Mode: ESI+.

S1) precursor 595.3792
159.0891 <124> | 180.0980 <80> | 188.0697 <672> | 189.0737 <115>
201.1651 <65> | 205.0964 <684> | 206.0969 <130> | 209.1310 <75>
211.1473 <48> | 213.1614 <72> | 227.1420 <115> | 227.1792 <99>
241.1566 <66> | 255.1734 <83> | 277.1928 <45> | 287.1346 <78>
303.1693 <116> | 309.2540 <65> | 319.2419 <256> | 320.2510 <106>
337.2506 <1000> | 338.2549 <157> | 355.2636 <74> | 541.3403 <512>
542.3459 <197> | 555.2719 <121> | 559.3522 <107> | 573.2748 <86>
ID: [M+H]+ of C35H50N2O6. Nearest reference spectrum Trp-CA, CC(CCC(=O)NC(Cc1c[nH]c2ccccc12)C(=O)O)C1CCC2C3C(O)CC4CC(O)CCC4(C)C3CC(O)C12C; the fit is partial, so an isomer is as likely. Retention time: 329 s.
Peaks:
- m/z 188.0697 C11H10NO2+
- m/z 205.0964 C11H13N2O2+
- m/z 209.1310 C16H17+
- m/z 211.1473 C16H19+
- m/z 213.1614 C16H21+
- m/z 227.1420 C16H19O+
- m/z 227.1792 C17H23+
- m/z 255.1734 C18H23O+
- m/z 337.2506 C24H33O+
- m/z 541.3403 C35H45N2O3+ (3 H2O lost)
- m/z 559.3522 C35H47N2O4+ (2 H2O lost)

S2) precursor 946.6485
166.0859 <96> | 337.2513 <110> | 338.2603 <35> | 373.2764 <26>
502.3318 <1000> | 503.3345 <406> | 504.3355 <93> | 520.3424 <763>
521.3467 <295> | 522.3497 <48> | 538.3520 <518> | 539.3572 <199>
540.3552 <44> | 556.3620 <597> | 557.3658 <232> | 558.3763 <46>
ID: C57H88NO10+; most likely C57H87NO10 as [M+H]+. No structure assigned. Confidence 0.92. Retention time: 336 s.
Chance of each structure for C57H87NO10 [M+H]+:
- CC(CCC(=O)OC1CCC2(C)C(C1)CC(O)C1C2CC(O)C2(C)C(C(C)CCC(=O)NC(Cc3ccccc3)C(=O)O)CCC12)C1CCC2C3C(O)CC4CC(O)CCC4(C)C3CC(O)C12C (in silico) (20%)
- not listed (80%)
Peaks:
- m/z 166.0859 C9H12NO2+
- m/z 337.2513 C24H33O+
- m/z 502.3318 C26H48NO8+
- m/z 556.3620 C33H50NO6+
- m/z 558.3763 C33H52NO6+

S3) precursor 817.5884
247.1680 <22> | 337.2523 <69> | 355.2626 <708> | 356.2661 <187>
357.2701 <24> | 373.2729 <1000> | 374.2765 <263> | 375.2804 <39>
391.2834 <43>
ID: Ion formula C48H81O10+; adduct and structure open. Likely class: Steroids and steroid derivatives. Confidence 1.00. Retention time: 289 s.
Chance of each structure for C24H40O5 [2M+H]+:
- cholic acid, CC(CCC(=O)O)C1CCC2C3C(O)CC4CC(O)CCC4(C)C3CC(O)C12C (30%)
- not listed (70%)
Peaks:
- m/z 337.2523 C24H33O+
- m/z 355.2626 C24H35O2+
- m/z 373.2729 C24H37O3+
- m/z 391.2834 C24H39O4+

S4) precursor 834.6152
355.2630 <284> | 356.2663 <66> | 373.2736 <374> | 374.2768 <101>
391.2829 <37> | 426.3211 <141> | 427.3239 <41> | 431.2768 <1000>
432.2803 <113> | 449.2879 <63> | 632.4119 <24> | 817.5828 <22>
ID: Ion formula C48H84NO10+; adduct and structure open. Likely class: Steroids and steroid derivatives. Confidence 0.97. Retention time: 316 s.
Peaks:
- m/z 373.2736 C27H35N+•
- m/z 431.2768 C26H39O5+
- m/z 449.2879 C26H41O6+

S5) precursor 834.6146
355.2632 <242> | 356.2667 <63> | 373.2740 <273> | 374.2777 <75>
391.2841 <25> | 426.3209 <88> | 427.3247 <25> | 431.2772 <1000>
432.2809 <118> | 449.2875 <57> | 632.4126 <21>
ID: Ion formula C48H84NO10+; adduct and structure open. Likely class: Steroids and steroid derivatives. Confidence 0.97. Retention time: 315 s.
Peaks:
- m/z 373.2740 C27H35N+•
- m/z 426.3209 C24H44NO5+
- m/z 431.2772 C26H39O5+
- m/z 449.2875 C26H41O6+

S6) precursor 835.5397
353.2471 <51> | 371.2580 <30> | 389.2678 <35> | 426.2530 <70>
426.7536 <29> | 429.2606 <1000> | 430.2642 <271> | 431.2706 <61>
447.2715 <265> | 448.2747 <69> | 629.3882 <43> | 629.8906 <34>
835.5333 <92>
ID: Ion formula C48H76NaO10+; adduct and structure open. Likely class: Steroids and steroid derivatives. Confidence 0.97. Retention time: 292 s.
Peaks:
- m/z 353.2471 C24H33O2+
- m/z 431.2706 C33H35+
- m/z 447.2715 C26H39O6+
- m/z 835.5333 C48H76NaO10+ (precursor)

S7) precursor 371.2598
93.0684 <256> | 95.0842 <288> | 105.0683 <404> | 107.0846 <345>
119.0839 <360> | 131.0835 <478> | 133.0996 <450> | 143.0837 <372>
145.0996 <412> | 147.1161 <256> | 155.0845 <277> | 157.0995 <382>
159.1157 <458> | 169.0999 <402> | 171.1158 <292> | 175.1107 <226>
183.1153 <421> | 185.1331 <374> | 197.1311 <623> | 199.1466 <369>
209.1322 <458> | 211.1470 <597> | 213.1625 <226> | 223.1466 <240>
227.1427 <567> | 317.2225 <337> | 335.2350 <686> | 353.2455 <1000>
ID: Ion formula C24H35O3+; adduct and structure open. Likely class: Steroids and steroid derivatives. Possibly formed in the source. Confidence 1.00. Retention time: 295 s.
Peaks:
- m/z 93.0684 C7H9+
- m/z 95.0842 C7H11+
- m/z 105.0683 C8H9+
- m/z 107.0846 C8H11+
- m/z 119.0839 C9H11+
- m/z 133.0996 C10H13+
- m/z 143.0837 C11H11+
- m/z 145.0996 C11H13+
- m/z 147.1161 C11H15+
- m/z 155.0845 C12H11+
- m/z 157.0995 C12H13+
- m/z 159.1157 C12H15+
- m/z 169.0999 C13H13+
- m/z 171.1158 C13H15+
- m/z 175.1107 C12H15O+
- m/z 183.1153 C14H15+
- m/z 197.1311 C15H17+
- m/z 199.1466 C15H19+
- m/z 209.1322 C16H17+
- m/z 211.1470 C16H19+
- m/z 213.1625 C16H21+
- m/z 223.1466 C17H19+
- m/z 227.1427 C16H19O+
- m/z 317.2225 C24H29+ (3 H2O lost)
- m/z 335.2350 C24H31O+ (2 H2O lost)
- m/z 353.2455 C24H33O2+ (H2O lost)

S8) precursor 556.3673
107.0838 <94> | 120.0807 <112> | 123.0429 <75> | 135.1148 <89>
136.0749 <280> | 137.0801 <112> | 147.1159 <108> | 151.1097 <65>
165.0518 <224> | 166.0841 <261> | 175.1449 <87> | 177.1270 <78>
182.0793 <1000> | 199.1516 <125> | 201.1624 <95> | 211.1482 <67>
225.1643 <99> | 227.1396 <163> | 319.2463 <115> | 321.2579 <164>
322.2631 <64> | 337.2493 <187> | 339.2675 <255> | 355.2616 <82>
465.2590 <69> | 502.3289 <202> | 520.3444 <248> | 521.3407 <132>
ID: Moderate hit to Tyr-CDCA, CC(CCC(=O)NC(Cc1ccc(O)cc1)C(=O)O)C1CCC2C3C(O)CC4CC(O)CCC4(C)C3CCC12C; C33H49NO6 as [M+H]+. The formula is firmer than the structure. Alternative with the same formula: Tyr-DCA (CC(CCC(=O)NC(Cc1ccc(O)cc1)C(=O)O)C1CCC2C3CCC4CC(O)CCC4(C)C3CC(O)C12C). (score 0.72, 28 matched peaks) May be an in-source fragment of S2. Retention time: 333 s.
Peaks:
- m/z 107.0838 C8H11+
- m/z 123.0429 C7H7O2+
- m/z 136.0749 C8H10NO+
- m/z 147.1159 C11H15+
- m/z 177.1270 C12H17O+
- m/z 182.0793 C9H12NO3+
- m/z 201.1624 C15H21+
- m/z 339.2675 C24H35O+

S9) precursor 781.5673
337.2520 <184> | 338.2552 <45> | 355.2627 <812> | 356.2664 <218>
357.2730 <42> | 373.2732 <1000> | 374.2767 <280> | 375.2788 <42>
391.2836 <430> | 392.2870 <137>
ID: Ion formula C48H77O8+; adduct and structure open. Likely class: Steroids and steroid derivatives. Confidence 1.00. Retention time: 336 s.
Peaks:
- m/z 337.2520 C24H33O+
- m/z 355.2627 C24H35O2+
- m/z 373.2732 C24H37O3+
- m/z 391.2836 C24H39O4+

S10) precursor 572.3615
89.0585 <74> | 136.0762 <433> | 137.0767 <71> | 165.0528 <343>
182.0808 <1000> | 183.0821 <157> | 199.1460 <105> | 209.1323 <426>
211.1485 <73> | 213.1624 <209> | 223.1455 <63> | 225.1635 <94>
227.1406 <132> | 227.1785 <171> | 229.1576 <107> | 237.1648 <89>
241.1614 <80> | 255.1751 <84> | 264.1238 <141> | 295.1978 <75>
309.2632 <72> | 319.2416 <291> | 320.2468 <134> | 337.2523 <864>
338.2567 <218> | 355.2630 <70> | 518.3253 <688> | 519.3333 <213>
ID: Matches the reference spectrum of Tyr-CA. Formula C33H49NO7, ion [M+H]+, structure Oc1ccc(CC(NC(=O)CCC(C)C2CCC3C4C(O)CC5CC(O)CCC5(C)C4CC(O)C23C)C(=O)O)cc1. Retention time: 302 s.
Peaks:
- m/z 165.0528 C9H9O3+
- m/z 182.0808 C9H12NO3+
- m/z 199.1460 C15H19+
- m/z 213.1624 C16H21+
- m/z 223.1455 C17H19+
- m/z 225.1635 C17H21+
- m/z 227.1406 C16H19O+
- m/z 227.1785 C17H23+
- m/z 229.1576 C16H21O+
- m/z 319.2416 C24H31+
- m/z 518.3253 C33H44NO4+ (3 H2O lost)
- m/z 519.3333 C33H45NO4+•

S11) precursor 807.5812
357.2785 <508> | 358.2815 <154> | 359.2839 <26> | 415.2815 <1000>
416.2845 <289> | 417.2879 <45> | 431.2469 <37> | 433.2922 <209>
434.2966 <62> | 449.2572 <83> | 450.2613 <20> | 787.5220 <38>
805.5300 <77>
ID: Ion formula C48H80NaO8+; adduct and structure open. Likely class: Steroids and steroid derivatives. Confidence 1.00. Retention time: 353 s.
Peaks:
- m/z 357.2785 C24H37O2+
- m/z 433.2922 C26H41O5+

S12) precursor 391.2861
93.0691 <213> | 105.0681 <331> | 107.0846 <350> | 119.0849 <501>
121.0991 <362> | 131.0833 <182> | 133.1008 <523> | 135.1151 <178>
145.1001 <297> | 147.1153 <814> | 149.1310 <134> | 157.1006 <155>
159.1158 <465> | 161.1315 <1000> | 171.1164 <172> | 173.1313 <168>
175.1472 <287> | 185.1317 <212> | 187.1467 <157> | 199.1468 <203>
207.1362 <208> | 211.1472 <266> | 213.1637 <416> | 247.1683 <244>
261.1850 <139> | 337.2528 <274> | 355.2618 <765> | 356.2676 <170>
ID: C24H39O4+; most likely C24H38O4 as [M+H]+. No structure assigned. Likely class: Steroids and steroid derivatives. Confidence 0.78. Retention time: 288 s.
Chance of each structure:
- CC(CCC(=O)O)C1CCC2C3CC(=O)C4CC(O)CCC4(C)C3CCC12C as [M+H]+ (16%)
- 3beta,7beta-Dihydroxychol-5-en-24-oic Acid, CC(CCC(=O)O)C1CCC2C3C(O)C=C4CC(O)CCC4(C)C3CCC12C as [M+H]+ (6%)
- Muricholic acid, CC(CCC(=O)O)C1CCC2C3C(O)C(O)C4CC(O)CCC4(C)C3CCC12C as [M+H-H2O]+ (4%)
- 12alpha-hydroxy-3-oxo-5beta-cholan-24-oate, CC(CCC(=O)O)C1CCC2C3CCC4CC(=O)CCC4(C)C3CC(O)C12C as [M+H]+ (4%)
- not listed (70%)
Peaks:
- m/z 93.0691 C7H9+
- m/z 105.0681 C8H9+
- m/z 107.0846 C8H11+
- m/z 119.0849 C9H11+
- m/z 133.1008 C10H13+
- m/z 135.1151 C10H15+
- m/z 145.1001 C11H13+
- m/z 147.1153 C11H15+
- m/z 149.1310 C11H17+
- m/z 157.1006 C12H13+
- m/z 159.1158 C12H15+
- m/z 161.1315 C12H17+
- m/z 171.1164 C13H15+
- m/z 173.1313 C13H17+
- m/z 175.1472 C13H19+
- m/z 185.1317 C14H17+
- m/z 187.1467 C14H19+
- m/z 199.1468 C15H19+
- m/z 207.1362 C13H19O2+
- m/z 211.1472 C16H19+
- m/z 247.1683 C16H23O2+
- m/z 355.2618 C24H35O2+ (2 H2O lost)

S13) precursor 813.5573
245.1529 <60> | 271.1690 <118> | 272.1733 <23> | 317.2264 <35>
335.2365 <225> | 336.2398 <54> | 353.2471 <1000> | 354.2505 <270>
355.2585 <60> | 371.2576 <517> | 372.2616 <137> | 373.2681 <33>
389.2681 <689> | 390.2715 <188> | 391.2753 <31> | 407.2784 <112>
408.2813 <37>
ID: Ion formula C48H77O10+; adduct and structure open. Likely class: Steroids and steroid derivatives. Confidence 1.00. Retention time: 294 s.
Peaks:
- m/z 245.1529 C16H21O2+
- m/z 335.2365 C24H31O+
- m/z 353.2471 C24H33O2+
- m/z 355.2585 C24H35O2+
- m/z 371.2576 C24H35O3+
- m/z 389.2681 C24H37O4+
- m/z 407.2784 C24H39O5+

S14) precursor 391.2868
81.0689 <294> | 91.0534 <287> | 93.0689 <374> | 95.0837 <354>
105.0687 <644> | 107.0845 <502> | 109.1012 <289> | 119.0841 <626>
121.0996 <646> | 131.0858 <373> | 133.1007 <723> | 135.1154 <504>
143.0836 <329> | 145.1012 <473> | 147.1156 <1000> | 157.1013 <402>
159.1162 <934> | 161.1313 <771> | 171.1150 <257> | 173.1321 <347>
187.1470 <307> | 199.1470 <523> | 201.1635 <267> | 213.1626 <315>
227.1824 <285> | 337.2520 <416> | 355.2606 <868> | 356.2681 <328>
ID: Ion formula C24H39O4+; adduct and structure open. Likely class: Steroids and steroid derivatives. Confidence 1.00. Retention time: 329 s.
Peaks:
- m/z 81.0689 C6H9+
- m/z 91.0534 C7H7+
- m/z 93.0689 C7H9+
- m/z 105.0687 C8H9+
- m/z 107.0845 C8H11+
- m/z 109.1012 C8H13+
- m/z 119.0841 C9H11+
- m/z 121.0996 C9H13+
- m/z 133.1007 C10H13+
- m/z 135.1154 C10H15+
- m/z 143.0836 C11H11+
- m/z 147.1156 C11H15+
- m/z 159.1162 C12H15+
- m/z 161.1313 C12H17+
- m/z 171.1150 C13H15+
- m/z 173.1321 C13H17+
- m/z 187.1470 C14H19+
- m/z 199.1470 C15H19+
- m/z 201.1635 C15H21+
- m/z 213.1626 C16H21+
- m/z 337.2520 C24H33O+ (3 H2O lost)
- m/z 355.2606 C24H35O2+ (2 H2O lost)
- m/z 356.2681 C24H36O2+•

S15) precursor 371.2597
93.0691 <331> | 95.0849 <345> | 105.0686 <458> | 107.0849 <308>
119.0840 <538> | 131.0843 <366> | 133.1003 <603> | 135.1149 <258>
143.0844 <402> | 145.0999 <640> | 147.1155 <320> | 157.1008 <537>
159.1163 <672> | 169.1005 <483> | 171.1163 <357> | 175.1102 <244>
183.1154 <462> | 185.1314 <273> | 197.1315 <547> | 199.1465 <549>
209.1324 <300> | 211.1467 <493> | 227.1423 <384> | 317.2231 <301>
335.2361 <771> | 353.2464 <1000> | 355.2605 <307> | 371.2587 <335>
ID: Ion formula C24H35O3+; adduct and structure open. Likely class: Steroids and steroid derivatives. Confidence 1.00. Retention time: 292 s.
Peaks:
- m/z 93.0691 C7H9+
- m/z 95.0849 C7H11+
- m/z 105.0686 C8H9+
- m/z 107.0849 C8H11+
- m/z 119.0840 C9H11+
- m/z 131.0843 C10H11+
- m/z 133.1003 C10H13+
- m/z 135.1149 C10H15+
- m/z 143.0844 C11H11+
- m/z 145.0999 C11H13+
- m/z 147.1155 C11H15+
- m/z 157.1008 C12H13+
- m/z 159.1163 C12H15+
- m/z 169.1005 C13H13+
- m/z 171.1163 C13H15+
- m/z 175.1102 C12H15O+
- m/z 183.1154 C14H15+
- m/z 185.1314 C14H17+
- m/z 197.1315 C15H17+
- m/z 199.1465 C15H19+
- m/z 211.1467 C16H19+
- m/z 227.1423 C16H19O+
- m/z 317.2231 C24H29+ (3 H2O lost)
- m/z 335.2361 C24H31O+ (2 H2O lost)
- m/z 353.2464 C24H33O2+ (H2O lost)
- m/z 371.2587 C24H35O3+ (precursor)

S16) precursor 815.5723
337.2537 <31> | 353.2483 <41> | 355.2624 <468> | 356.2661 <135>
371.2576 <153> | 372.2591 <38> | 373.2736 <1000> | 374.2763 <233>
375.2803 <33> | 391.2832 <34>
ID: Unknown. Retention time: 311 s.

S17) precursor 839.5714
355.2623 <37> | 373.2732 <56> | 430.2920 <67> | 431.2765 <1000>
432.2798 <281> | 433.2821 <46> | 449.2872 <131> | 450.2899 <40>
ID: Ion formula C48H80NaO10+; adduct and structure open. Likely class: Steroids and steroid derivatives. Confidence 1.00. Retention time: 289 s.
Peaks:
- m/z 373.2732 C24H37O3+
- m/z 431.2765 C26H39O5+
- m/z 449.2872 C26H41O6+

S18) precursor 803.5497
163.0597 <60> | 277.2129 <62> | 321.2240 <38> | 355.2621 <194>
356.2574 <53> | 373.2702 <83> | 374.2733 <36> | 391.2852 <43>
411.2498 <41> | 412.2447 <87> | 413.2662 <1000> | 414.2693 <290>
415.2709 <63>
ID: Ion formula C48H76NaO8+; adduct and structure open. Likely class: Steroids and steroid derivatives. Confidence 1.00. Retention time: 331 s.
Peaks:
- m/z 163.0597 C6H11O5+
- m/z 355.2621 C24H35O2+
- m/z 413.2662 C26H37O4+

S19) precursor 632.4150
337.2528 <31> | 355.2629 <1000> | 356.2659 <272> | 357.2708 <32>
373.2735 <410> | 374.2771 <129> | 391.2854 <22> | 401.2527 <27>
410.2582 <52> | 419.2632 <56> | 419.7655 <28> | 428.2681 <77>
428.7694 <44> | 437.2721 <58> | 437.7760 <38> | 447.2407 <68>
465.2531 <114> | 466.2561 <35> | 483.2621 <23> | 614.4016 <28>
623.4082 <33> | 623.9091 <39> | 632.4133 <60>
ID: Unknown. Retention time: 312 s.

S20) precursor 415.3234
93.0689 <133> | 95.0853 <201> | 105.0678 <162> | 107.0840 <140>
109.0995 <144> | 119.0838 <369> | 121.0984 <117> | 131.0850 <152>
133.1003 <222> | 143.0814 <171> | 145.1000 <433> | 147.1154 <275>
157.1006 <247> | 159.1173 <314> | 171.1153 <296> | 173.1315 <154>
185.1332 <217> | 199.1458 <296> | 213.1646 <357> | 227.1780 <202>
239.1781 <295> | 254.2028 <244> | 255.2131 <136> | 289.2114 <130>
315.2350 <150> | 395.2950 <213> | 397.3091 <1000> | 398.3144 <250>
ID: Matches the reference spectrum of trihydroxycholestanoic acid. Formula C27H46O5, ion [M+H-2H2O]+, structure C1(O)CC2C(C(O)CC3CC(O)CCC32C)C2CCC(C(C)CCCC(C)C(=O)O)C12C. Belongs to Lipids and lipid-like molecules > Steroids and steroid derivatives. Retention time: 365 s.
Peaks:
- m/z 95.0853 C7H11+
- m/z 107.0840 C8H11+
- m/z 109.0995 C8H13+
- m/z 119.0838 C9H11+
- m/z 131.0850 C10H11+
- m/z 133.1003 C10H13+
- m/z 145.1000 C11H13+
- m/z 147.1154 C11H15+
- m/z 157.1006 C12H13+
- m/z 171.1153 C13H15+
- m/z 173.1315 C13H17+
- m/z 199.1458 C15H19+
- m/z 227.1780 C17H23+
- m/z 239.1781 C18H23+
- m/z 397.3091 C27H41O2+ (H2O lost)

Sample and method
Species: Homo sapiens
Acquired on: maXis
Preparation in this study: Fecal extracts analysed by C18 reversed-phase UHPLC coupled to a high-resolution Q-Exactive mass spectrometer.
This injection: material: feces; clinical group: Crohn's disease
Study: IBD Severity Part 2 Human Samples
